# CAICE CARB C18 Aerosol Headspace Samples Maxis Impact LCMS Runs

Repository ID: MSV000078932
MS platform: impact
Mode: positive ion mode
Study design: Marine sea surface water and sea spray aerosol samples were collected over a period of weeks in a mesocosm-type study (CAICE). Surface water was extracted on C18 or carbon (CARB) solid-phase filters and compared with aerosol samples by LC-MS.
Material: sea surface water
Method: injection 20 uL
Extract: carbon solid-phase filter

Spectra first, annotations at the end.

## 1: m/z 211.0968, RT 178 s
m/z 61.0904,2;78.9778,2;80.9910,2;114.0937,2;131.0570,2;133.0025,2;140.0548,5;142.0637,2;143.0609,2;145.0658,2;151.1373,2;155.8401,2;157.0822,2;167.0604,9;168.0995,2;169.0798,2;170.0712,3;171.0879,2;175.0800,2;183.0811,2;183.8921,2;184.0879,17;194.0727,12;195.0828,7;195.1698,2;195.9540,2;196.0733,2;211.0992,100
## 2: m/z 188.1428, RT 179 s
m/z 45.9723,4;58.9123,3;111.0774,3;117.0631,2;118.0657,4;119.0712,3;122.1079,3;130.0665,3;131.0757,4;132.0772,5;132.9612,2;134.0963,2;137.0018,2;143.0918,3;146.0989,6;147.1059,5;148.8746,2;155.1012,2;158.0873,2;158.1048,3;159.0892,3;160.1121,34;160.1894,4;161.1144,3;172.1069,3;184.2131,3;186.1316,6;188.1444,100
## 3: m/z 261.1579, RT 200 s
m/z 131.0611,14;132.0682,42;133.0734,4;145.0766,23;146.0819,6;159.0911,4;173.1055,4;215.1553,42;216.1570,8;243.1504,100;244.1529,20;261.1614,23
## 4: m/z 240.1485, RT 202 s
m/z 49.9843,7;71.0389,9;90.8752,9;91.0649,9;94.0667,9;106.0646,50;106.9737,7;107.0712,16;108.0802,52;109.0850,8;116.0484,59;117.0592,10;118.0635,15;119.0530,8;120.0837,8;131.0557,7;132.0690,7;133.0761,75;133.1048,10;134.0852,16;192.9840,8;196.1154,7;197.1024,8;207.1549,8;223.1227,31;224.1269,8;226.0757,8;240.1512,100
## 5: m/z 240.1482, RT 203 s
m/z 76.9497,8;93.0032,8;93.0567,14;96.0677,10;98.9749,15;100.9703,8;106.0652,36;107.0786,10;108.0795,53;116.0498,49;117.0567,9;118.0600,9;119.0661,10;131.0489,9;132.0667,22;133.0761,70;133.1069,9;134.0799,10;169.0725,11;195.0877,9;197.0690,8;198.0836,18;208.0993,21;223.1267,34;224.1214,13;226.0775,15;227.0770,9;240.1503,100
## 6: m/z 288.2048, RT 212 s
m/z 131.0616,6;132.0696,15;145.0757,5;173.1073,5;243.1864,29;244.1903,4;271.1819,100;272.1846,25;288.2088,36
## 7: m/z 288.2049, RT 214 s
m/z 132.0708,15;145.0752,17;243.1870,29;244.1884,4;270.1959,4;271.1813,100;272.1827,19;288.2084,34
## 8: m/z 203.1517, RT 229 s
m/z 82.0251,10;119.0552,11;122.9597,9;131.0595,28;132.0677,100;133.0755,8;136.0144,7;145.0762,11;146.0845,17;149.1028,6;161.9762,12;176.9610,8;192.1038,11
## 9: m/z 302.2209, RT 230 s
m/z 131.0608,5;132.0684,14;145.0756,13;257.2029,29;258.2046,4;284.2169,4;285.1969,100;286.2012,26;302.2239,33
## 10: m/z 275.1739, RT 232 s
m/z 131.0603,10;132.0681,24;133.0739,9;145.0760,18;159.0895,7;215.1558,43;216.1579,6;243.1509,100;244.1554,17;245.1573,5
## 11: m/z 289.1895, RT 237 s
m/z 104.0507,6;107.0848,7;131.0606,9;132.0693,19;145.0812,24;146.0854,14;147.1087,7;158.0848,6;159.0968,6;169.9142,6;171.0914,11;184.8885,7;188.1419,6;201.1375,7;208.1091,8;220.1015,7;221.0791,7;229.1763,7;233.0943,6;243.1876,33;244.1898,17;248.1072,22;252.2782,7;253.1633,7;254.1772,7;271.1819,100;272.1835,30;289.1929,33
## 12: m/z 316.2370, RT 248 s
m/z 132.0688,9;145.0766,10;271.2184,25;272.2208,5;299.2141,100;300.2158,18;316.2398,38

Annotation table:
1 (211.0968): Likely formula C12H10N4 ([M+H]+, ion C12H11N4+).
Peak formulas, by exact mass: 142.0637 C10H8N+ (C2H3N3 lost); 143.0609 C9H7N2+ (C3H4N2 lost); 167.0604 C11H7N2+ (CH4N2 lost); 170.0712 C10H8N3+ (C2H3N lost); 184.0879 C11H10N3+ (HCN lost); 194.0727 C12H8N3+ (NH3 lost); 211.0992 precursor
Candidates for C12H10N4 [M+H]+, with the chance of each: 43% 2,3-Phenazinediamine, Nc1cc2nc3ccccc3nc2cc1N; 7% phenazine-2,7-diamine, Nc1ccc2nc3cc(N)ccc3nc2c1; 50% not listed
2 (188.1428): Likely formula C13H17N ([M+H]+, ion C13H18N+).
Peak formulas, by exact mass: 118.0657 C8H8N+ (C5H10 lost); 130.0665 C9H8N+ (C4H10 lost); 134.0963 C9H12N+ (C4H6 lost); 160.1121 C11H14N+ (C2H4 lost); 188.1444 precursor
Candidates for C13H17N [M+H]+, with the chance of each: 10% 1,2,3,4,5,6,7,8-octahydroacridine, c1c2c(nc3c1CCCC3)CCCC2; 5% 2-azatricyclo[7.5.0.03,7]tetradeca-1,3(7),8-triene, c1c2c(nc3c1CCC3)CCCCC2; 4% C1=CCCc2cccnc2CCCC1 (in silico); 81% not listed
3 (261.1579): Likely formula C15H20N2O2 ([M+H]+, ion C15H21N2O2+).
Peak formulas, by exact mass: 131.0611 C8H7N2+ (C7H14O2 lost); 145.0766 C9H9N2+ (C6H12O2 lost); 159.0911 C10H11N2+ (C5H10O2 lost); 173.1055 C11H13N2+ (C4H8O2 lost); 215.1553 C14H19N2+ (CH2O2 lost); 243.1504 C15H19N2O+ (H2O lost); 261.1614 precursor
Candidates for C15H20N2O2 [M+H]+, with the chance of each: 21% O=C(O)CCCCCCCc1nc2ccccc2[nH]1 (in silico); 79% not listed
4 (240.1485): Formula C15H17N3, ion [M+H]+. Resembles Ditolylguanidine (Cc1ccccc1N=C(N)Nc1ccccc1C) but not peak for peak; possibly an isomer.
Peak formulas, by exact mass: 106.0646 C7H8N+ (C8H10N2 lost); 108.0802 C7H10N+ (C8H8N2 lost); 116.0484 C8H6N+ (C7H12N2 lost); 118.0635 C8H8N+ (C7H10N2 lost); 133.0761 C8H9N2+ (C7H9N lost); 223.1227 C15H15N2+ (NH3 lost); 240.1512 precursor
5 (240.1482): C15H17N3, seen as [M+H]+; assigned to Ditolylguanidine, Cc1ccccc1N=C(N)Nc1ccccc1C.
Peak formulas, by exact mass: 106.0652 C7H8N+ (piece *Nc1ccccc1C); 108.0795 C7H10N+ (piece *Nc1ccccc1C); 116.0498 C8H6N+ (C7H12N2 lost); 133.0761 C8H9N2+ (piece *C(N)=Nc1ccccc1C); 240.1503 precursor
Candidates for C15H17N3 [M+H]+, with the chance of each: 95% Ditolylguanidine, Cc1ccccc1N=C(N)Nc1ccccc1C; 5% not listed
6 (288.2048): Likely formula C17H25N3O ([M+H]+, ion C17H26N3O+).
Peak formulas, by exact mass: 131.0616 C8H7N2+ (C9H19NO lost); 145.0757 C9H9N2+ (C8H17NO lost); 173.1073 C11H13N2+ (C6H13NO lost); 243.1864 C16H23N2+ (CH3NO lost); 271.1819 C17H23N2O+ (NH3 lost); 288.2088 precursor
7 (288.2049): Likely formula C17H25N3O ([M+H]+, ion C17H26N3O+).
Peak formulas, by exact mass: 145.0752 C9H9N2+ (C8H17NO lost); 243.1870 C16H23N2+ (CH3NO lost); 270.1959 C17H24N3+ (H2O lost); 271.1813 C17H23N2O+ (NH3 lost); 288.2084 precursor
Candidates for C17H25N3O [M+H]+, with the chance of each: 14% NC(=O)CCCCCCCCCc1nc2ccccc2[nH]1 (in silico); 86% not listed
8 (203.1517): Likely formula C13H18N2 ([M+H]+, ion C13H19N2+).
Peak formulas, by exact mass: 131.0595 C8H7N2+ (C5H12 lost); 133.0755 C8H9N2+ (C5H10 lost); 145.0762 C9H9N2+ (C4H10 lost)
Candidates for C13H18N2 [M+H]+, with the chance of each: 46% 2-hexyl-1H-benzimidazole, CCCCCCc1nc2ccccc2[nH]1; 54% not listed
9 (302.2209): Likely formula C18H27N3O ([M+H]+, ion C18H28N3O+).
Peak formulas, by exact mass: 131.0608 C8H7N2+ (C10H21NO lost); 145.0756 C9H9N2+ (C9H19NO lost); 257.2029 C17H25N2+ (CH3NO lost); 285.1969 C18H25N2O+ (NH3 lost); 302.2239 precursor
Candidates for C18H27N3O [M+H]+, with the chance of each: 21% NC(=O)CCCCCCCCCCc1nc2ccccc2[nH]1 (in silico); 79% not listed
10 (275.1739): Likely formula C16H22N2O2 ([M+H]+, ion C16H23N2O2+).
Peak formulas, by exact mass: 131.0603 C8H7N2+ (C8H16O2 lost); 145.0760 C9H9N2+ (C7H14O2 lost); 215.1558 C14H19N2+ (C2H4O2 lost); 243.1509 C15H19N2O+ (CH4O lost)
Candidates for C16H22N2O2 [M+H]+, with the chance of each: 22% COC(=O)CCCCCCCc1nc2ccccc2[nH]1 (in silico); 78% not listed
11 (289.1895): Likely formula C17H24N2O2 ([M+H]+, ion C17H25N2O2+).
Peak formulas, by exact mass: 104.0507 C7H6N+ (C10H19NO2 lost); 107.0848 C8H11+ (C9H14N2O2 lost); 131.0606 C8H7N2+ (C9H18O2 lost); 171.0914 C11H11N2+ (C6H14O2 lost); 188.1419 C13H18N+ (C4H7NO2 lost); 201.1375 C13H17N2+ (C4H8O2 lost); 243.1876 C16H23N2+ (CH2O2 lost); 271.1819 C17H23N2O+ (H2O lost); 289.1929 precursor
Candidates for C17H24N2O2 [M+H]+, with the chance of each: 19% O=C(O)CCCCCCCCCc1nc2ccccc2[nH]1 (in silico); 81% not listed
12 (316.2370): Likely formula C19H29N3O ([M+H]+, ion C19H30N3O+).
Peak formulas, by exact mass: 145.0766 C9H9N2+ (C10H21NO lost); 271.2184 C18H27N2+ (CH3NO lost); 299.2141 C19H27N2O+ (NH3 lost); 316.2398 precursor
Candidates for C19H29N3O [M+H]+, with the chance of each: 21% NC(=O)CCCCCCCCCCCc1nc2ccccc2[nH]1 (in silico); 79% not listed
